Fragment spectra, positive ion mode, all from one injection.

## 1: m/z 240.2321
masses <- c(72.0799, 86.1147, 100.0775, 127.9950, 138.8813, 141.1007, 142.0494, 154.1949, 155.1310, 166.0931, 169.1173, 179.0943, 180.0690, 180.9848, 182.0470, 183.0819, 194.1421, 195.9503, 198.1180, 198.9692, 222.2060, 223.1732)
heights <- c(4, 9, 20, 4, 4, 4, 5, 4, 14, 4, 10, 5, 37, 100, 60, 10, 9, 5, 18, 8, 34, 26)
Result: Not annotated. tR 4754 s.

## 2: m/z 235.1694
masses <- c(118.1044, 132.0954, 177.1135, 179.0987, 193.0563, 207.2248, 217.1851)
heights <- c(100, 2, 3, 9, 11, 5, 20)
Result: Not annotated. tR 4847 s.

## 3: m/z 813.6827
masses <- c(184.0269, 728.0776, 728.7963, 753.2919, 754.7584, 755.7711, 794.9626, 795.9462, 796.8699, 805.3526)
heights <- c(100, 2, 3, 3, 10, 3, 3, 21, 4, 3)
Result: Unassigned. tR 4877 s.

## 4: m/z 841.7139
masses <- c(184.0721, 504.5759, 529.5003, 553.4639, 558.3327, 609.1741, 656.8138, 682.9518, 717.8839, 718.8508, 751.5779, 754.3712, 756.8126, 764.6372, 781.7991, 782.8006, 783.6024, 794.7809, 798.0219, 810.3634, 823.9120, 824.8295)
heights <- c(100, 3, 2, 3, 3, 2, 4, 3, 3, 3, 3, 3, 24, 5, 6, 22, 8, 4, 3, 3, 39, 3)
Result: [M+H]+ of SM 44:2;O2, C49H97N2O6P (rule-based lipid annotation). Only the total of carbons and double bonds is known. tR 4881 s.
Peaks: 184.0721: C5H15NO4P+

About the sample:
Sample origin: Homo sapiens
Instrument: LTQ Orbitrap Velos
Study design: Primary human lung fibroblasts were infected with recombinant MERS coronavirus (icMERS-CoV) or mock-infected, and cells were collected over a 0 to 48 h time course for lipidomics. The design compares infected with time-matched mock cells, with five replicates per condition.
Sample metadata: material: primary lung fibroblasts; time: 48 h; method: lipidomics LC-MS/MS, positive mode, HSS T3, LTQ Orbitrap Velos; treatment: icMERS-CoV infection
Study: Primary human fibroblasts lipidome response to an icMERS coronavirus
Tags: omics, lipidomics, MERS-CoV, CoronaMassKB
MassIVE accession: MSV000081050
